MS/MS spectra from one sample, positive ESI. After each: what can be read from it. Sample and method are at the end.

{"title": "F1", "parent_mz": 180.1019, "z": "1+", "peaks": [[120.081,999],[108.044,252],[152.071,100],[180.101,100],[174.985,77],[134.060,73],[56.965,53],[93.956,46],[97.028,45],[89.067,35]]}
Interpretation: Likely formula C10H13NO2 ([M+H]+, ion C10H14NO2+). Estimated probability 0.95. Retention 1.4 min.
Chance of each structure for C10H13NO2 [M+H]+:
N-[4-(2-hydroxyethyl)phenyl]acetamide, CC(=O)Nc1ccc(CCO)cc1: 6%
Methyl l-phenylalaninate, COC(=O)C(N)Cc1ccccc1: 4%
something else: 90%
Peak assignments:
180.101: C10H14NO2+ (precursor)
152.071: C8H10NO2+ (loss of C2H4)
134.060: C8H8NO+ (loss of C2H6O)
120.081: C8H10N+ (loss of C2H4O2)
108.044: C6H6NO+ (loss of C4H8O)
97.028: C5H5O2+ (loss of C5H9N)

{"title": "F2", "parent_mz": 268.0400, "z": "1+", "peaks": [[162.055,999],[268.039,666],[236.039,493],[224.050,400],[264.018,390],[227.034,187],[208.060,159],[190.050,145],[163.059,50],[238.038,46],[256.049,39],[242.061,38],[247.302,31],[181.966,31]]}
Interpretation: No annotation. Retention 1.7 min.

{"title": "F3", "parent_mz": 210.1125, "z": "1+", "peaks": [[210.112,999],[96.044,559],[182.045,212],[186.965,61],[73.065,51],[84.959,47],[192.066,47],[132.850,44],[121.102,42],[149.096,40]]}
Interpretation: Ion formula C11H16NO3+; adduct and structure open. Estimated probability 0.99. Retention 1.4 min.
Peak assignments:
210.112: C11H16NO3+ (precursor)
149.096: C10H13O+ (loss of CH3NO2)
121.102: C9H13+ (loss of C2H3NO3)
96.044: C5H6NO+
73.065: C4H9O+

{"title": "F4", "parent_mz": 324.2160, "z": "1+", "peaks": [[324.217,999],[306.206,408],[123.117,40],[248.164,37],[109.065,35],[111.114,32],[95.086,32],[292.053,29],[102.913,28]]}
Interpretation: Ion formula C18H30NO4+; adduct and structure open. Estimated probability 0.96. Retention 1.7 min.
Chance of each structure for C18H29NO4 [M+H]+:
CCCCCC(O)C=CCN(C)CC(O)c1ccc(O)c(O)c1: 12%
CC1CCC2C(C)C(=O)N(CCO)C3CC4(C)CCC1C23OO4: 5%
CC12CCC(O)C=C1CC(O)C1C2NCC2(C)C(O)C(O)CC12: 5%
something else: 78%
Peak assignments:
324.217: C18H30NO4+ (precursor)
306.206: C18H28NO3+ (loss of H2O)
248.164: C15H22NO2+ (loss of C3H8O2)
123.117: C9H15+
109.065: C7H9O+
95.086: C7H11+

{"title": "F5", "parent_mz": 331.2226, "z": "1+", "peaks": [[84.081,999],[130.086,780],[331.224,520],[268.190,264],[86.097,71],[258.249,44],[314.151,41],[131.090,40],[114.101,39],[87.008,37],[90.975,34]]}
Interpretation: Likely formula C16H30N2O5 ([M+H]+, ion C16H31N2O5+). Likely class: Carboxylic acids and derivatives. Estimated probability 0.96. Retention 1.3 min.
Chance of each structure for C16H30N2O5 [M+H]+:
NC(CCCCNC(=O)CCCCCCCCC(=O)O)C(=O)O (in silico): 12%
NCCCCC(NC(=O)CCCCCCCCC(=O)O)C(=O)O (in silico): 7%
something else: 81%
Peak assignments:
331.224: C16H31N2O5+ (precursor)
268.190: C15H26NO3+ (loss of CH5NO2)
130.086: C6H12NO2+
86.097: C5H12N+
84.081: C5H10N+

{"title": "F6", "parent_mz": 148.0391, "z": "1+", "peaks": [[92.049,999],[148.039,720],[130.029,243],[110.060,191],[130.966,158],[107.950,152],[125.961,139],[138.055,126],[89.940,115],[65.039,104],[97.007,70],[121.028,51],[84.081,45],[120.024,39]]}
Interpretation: Ion formula C8H6NO2+; adduct and structure open. Estimated probability 0.99. Retention 1.6 min.
Chance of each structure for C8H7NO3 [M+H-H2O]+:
Formylanthranilic acid, O=CNc1ccccc1C(=O)O: 24%
Isatinic acid, Nc1ccccc1C(=O)C(=O)O: 3%
something else: 73%
Peak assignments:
148.039: C8H6NO2+ (precursor)
121.028: C7H5O2+ (loss of HCN)
92.049: C6H6N+ (loss of C2O2)
65.039: C5H5+ (loss of C3HNO2)

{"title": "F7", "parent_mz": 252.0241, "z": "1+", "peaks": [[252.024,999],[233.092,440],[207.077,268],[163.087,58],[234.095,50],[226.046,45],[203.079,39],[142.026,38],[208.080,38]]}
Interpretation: Unassigned. Retention 1.6 min.

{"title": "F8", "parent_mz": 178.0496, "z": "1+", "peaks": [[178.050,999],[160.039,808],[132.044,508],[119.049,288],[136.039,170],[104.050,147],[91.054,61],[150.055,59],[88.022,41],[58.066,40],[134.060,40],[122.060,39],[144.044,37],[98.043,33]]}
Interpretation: Ion formula C9H8NO3+; adduct and structure open. Estimated probability 0.99. Retention 1.7 min.
Peak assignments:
178.050: C9H8NO3+ (precursor)
160.039: C9H6NO2+ (loss of H2O)
150.055: C8H8NO2+ (loss of CO)
136.039: C7H6NO2+ (loss of C2H2O)
134.060: C8H8NO+ (loss of CO2)
132.044: C8H6NO+ (loss of CH2O2)
122.060: C7H8NO+ (loss of C2O2)
119.049: C8H7O+ (loss of CHNO2)
104.050: C7H6N+ (loss of C2H2O3)
91.054: C7H7+ (loss of C2HNO3)

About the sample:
Source: Mus musculus
Acquired on: Q Exactive
Preparation in this study: Stool extracted with methanol-water (1:1); LC-MS/MS on Q Exactive, C18 reverse phase column, positive mode, sulfa drug internal standards.
Study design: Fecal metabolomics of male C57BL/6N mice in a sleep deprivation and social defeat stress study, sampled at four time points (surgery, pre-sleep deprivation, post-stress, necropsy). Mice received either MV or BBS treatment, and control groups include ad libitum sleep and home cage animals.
Sample metadata: extract: methanol-water (1:1); method: C18 reverse phase, positive mode, Q Exactive; time: pre sleep deprivation; treatment: BBS (control); material: stool; sleep: ad libitum; strain: C57BL/6N; latitude and longitude as deposited: 42.06 N, 87.67 W
Dataset: ONR Primary - Stool
